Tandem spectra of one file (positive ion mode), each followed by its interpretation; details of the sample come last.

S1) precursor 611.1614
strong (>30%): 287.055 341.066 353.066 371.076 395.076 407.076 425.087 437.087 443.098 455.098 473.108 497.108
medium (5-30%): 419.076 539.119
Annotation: The ion is C27H31O16+. RT 117 s.
Assigned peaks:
  287.055: C15H11O6+
  341.066: C18H13O7+
  353.066: C19H13O7+
  371.076: C19H15O8+
  443.098: C22H19O10+
  473.108: C23H21O11+
  497.108: C25H21O11+
  539.119: C27H23O12+ (loss of H8O4)

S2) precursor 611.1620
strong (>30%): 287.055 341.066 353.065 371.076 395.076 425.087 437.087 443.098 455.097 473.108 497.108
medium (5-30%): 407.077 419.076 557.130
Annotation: The ion is C27H31O16+. RT 116 s.
Assigned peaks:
  287.055: C15H11O6+
  341.066: C18H13O7+
  353.065: C19H13O7+
  371.076: C19H15O8+
  443.098: C22H19O10+
  473.108: C23H21O11+
  497.108: C25H21O11+
  557.130: C27H25O13+ (loss of 3 H2O)

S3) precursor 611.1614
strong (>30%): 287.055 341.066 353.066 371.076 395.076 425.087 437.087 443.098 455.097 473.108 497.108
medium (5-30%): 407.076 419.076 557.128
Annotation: The ion is C27H31O16+. RT 118 s.
Assigned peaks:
  287.055: C15H11O6+
  341.066: C18H13O7+
  353.066: C19H13O7+
  371.076: C19H15O8+
  443.098: C22H19O10+
  473.108: C23H21O11+
  497.108: C25H21O11+
  557.128: C27H25O13+ (loss of 3 H2O)

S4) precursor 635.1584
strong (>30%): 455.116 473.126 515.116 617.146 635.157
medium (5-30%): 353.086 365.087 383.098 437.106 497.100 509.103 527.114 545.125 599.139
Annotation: Ion C27H32NaO16+, likely [M+Na]+ of C27H32O16; structure open. RT 117 s.
Assigned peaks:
  365.087: C17H17O9+
  383.098: C17H19O10+
  455.116: C18H24NaO12+
  473.126: C18H26NaO13+
  515.116: C23H24NaO12+
  527.114: C24H24NaO12+
  545.125: C24H26NaO13+ (loss of C3H6O3)
  617.146: C27H30NaO15+ (loss of H2O)
  635.157: C27H32NaO16+ precursor
Candidates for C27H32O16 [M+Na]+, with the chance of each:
  O=C1CC(O)(c2ccc(O)cc2)Oc2c1c(O)c(C1OC(CO)C(O)C(O)C1O)c(O)c2C1OC(CO)C(O)C(O)C1O 8%
  O=C(CC(=O)c1c(O)c(C2OC(CO)C(O)C(O)C2O)c(O)c(C2OC(CO)C(O)C(O)C2O)c1O)c1ccc(O)cc1 6%
  something else 86%

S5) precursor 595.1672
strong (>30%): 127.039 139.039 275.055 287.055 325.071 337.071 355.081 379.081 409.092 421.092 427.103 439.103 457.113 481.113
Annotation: Formula C27H30O15, ion [M+H]+. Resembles Vicenin 2 (O=c1cc(-c2ccc(O)cc2)oc2c(C3OC(CO)C(O)C(O)C3O)c(O)c(C3OC(CO)C(O)C(O)C3O)c(O)c12) but not peak for peak; possibly an isomer. RT 118 s.
Assigned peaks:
  287.055: C15H11O6+
  325.071: C18H13O6+
  337.071: C19H13O6+
  355.081: C19H15O7+
  427.103: C22H19O9+
  457.113: C23H21O10+
  481.113: C25H21O10+

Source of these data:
Organism or sample type: Glycyrrhiza glabra
Mass spectrometer: Orbitrap Fusion
Sample: setting: botanical garden, adult live plants; material: leaf
Data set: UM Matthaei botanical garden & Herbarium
